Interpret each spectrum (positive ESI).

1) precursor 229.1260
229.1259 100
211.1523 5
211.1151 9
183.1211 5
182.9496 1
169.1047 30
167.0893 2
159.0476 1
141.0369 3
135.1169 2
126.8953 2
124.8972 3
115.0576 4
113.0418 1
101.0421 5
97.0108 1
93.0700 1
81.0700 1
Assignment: Peaks explained: 211.1151 C12H19OS+, 183.1211 C11H19S+, 169.1047 C10H17S+, 101.0421 C5H9S+. Ion formula C12H21O2S+; adduct and structure open. Estimated probability 0.91. Eluted at 0.7 min.

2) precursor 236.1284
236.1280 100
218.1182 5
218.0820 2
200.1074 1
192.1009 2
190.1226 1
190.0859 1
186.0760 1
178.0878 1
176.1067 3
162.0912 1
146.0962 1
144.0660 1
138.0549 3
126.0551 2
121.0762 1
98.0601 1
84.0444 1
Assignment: Ion formula C13H18NO3+; adduct and structure open. Estimated probability 0.99. Eluted at 0.7 min.

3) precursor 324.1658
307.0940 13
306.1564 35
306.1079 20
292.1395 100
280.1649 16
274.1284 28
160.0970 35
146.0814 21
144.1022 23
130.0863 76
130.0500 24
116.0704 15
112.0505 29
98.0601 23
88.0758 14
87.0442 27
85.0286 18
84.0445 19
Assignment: Peaks explained: 292.1395 C12H22NO7+, 274.1284 C12H20NO6+, 160.0970 C7H14NO3+, 130.0863 C6H12NO2+. Ion formula C13H26NO8+; adduct and structure open. Likely class: Organooxygen compounds. Estimated probability 0.98. Eluted at 0.9 min.

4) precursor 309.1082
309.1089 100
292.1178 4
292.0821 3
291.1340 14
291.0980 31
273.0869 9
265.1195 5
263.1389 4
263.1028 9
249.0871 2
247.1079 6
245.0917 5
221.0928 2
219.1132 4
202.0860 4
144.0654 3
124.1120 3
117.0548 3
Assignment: Fragment formulas: 291.0980 C14H15N2O5+, 273.0869 C14H13N2O4+, 263.1028 C13H15N2O4+, 247.1079 C13H15N2O3+. Ion formula C14H17N2O6+; adduct and structure open. Estimated probability 1.00. Eluted at 1.0 min.
Chance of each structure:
Indicaxanthin, O=C([O-])C1=CC(=CC=[N+]2CCCC2C(=O)O)CC(C(=O)O)N1 as [M+H]+ (20%)
O=C(O)C1=NC(C(=O)O)CC(C=CNC(CCCO)C(=O)O)=C1 as [M+H-H2O]+ (4%)
other (76%)

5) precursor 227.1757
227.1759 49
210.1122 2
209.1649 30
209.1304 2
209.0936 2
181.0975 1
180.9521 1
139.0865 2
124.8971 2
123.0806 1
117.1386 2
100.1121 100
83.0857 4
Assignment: Fragments: 209.1649 C12H21N2O+, 100.1121 C6H14N+. Ion formula C12H23N2O2+; adduct and structure open. Estimated probability 1.00. Eluted at 0.7 min.

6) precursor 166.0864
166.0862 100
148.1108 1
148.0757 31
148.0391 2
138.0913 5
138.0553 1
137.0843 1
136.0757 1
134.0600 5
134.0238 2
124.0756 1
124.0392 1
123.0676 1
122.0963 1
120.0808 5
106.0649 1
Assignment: Likely formula C9H11NO2 ([M+H]+, ion C9H12NO2+). Estimated probability 0.97. Eluted at 1.0 min.

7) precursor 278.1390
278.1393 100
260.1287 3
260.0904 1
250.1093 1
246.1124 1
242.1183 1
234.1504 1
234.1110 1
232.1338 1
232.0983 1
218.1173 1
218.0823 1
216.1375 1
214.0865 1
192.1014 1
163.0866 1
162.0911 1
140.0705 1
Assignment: Main product ions: 260.1287 C15H18NO3+, 246.1124 C14H16NO3+, 242.1183 C15H16NO2+, 232.1338 C14H18NO2+, 218.1173 C13H16NO2+, 216.1375 C14H18NO+. Ion formula C15H20NO4+; adduct and structure open. Estimated probability 1.00. Eluted at 0.7 min.

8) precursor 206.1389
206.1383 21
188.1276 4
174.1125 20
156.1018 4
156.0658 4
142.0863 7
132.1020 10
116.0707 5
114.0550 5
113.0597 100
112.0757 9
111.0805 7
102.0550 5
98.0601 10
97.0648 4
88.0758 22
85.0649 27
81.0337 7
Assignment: Peaks explained: 174.1125 C8H16NO3+, 113.0597 C6H9O2+, 88.0758 C4H10NO+, 85.0649 C5H9O+. Likely formula C9H19NO4 ([M+H]+, ion C9H20NO4+). Estimated probability 0.71. Eluted at 0.9 min.

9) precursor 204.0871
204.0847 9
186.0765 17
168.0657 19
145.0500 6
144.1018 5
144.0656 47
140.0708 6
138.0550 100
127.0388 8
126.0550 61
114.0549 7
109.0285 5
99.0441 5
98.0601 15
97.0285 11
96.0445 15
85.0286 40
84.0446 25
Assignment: Main product ions: 138.0550 C7H8NO2+, 126.0550 C6H8NO2+. Ion formula C8H14NO5+; adduct and structure open. Likely class: Organooxygen compounds. Possibly formed in the source. Estimated probability 1.00. Eluted at 0.9 min.

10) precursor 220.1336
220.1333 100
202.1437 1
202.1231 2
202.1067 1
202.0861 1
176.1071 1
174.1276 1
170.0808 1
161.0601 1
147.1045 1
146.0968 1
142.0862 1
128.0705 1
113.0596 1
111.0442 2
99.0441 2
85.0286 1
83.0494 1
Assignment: Fragments: 202.1231 C13H16NO+, 128.0705 C6H10NO2+, 113.0596 C6H9O2+, 111.0442 C6H7O2+, 99.0441 C5H7O2+, 85.0286 C4H5O2+. Ion formula C13H18NO2+; adduct and structure open. Estimated probability 0.98. Eluted at 0.7 min.

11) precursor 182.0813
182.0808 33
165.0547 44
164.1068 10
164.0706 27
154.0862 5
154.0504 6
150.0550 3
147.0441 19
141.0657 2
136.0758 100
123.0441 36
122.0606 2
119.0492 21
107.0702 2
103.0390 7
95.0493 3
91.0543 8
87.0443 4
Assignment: Fragment formulas: 165.0547 C9H9O3+, 136.0758 C8H10NO+, 123.0441 C7H7O2+, 119.0492 C8H7O+. [M+H]+ of C9H11NO3. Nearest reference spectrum Tyrosine, NC(Cc1ccc(O)cc1)C(=O)O; the fit is partial, so an isomer is as likely. Compound class: Carboxylic acids and derivatives. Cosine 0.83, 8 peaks. Eluted at 1.0 min.

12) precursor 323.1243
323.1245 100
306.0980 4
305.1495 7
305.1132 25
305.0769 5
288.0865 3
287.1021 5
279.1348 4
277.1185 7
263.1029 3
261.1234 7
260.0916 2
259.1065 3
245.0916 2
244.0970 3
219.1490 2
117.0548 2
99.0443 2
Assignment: Fragments: 305.1132 C15H17N2O5+, 287.1021 C15H15N2O4+, 277.1185 C14H17N2O4+, 261.1234 C14H17N2O3+. Ion formula C15H19N2O6+; adduct and structure open. Estimated probability 1.00. Eluted at 1.1 min.

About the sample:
Source given for the study: environmental samples
Instrument: Q Exactive
Setting: dark incubation experiment
Extract: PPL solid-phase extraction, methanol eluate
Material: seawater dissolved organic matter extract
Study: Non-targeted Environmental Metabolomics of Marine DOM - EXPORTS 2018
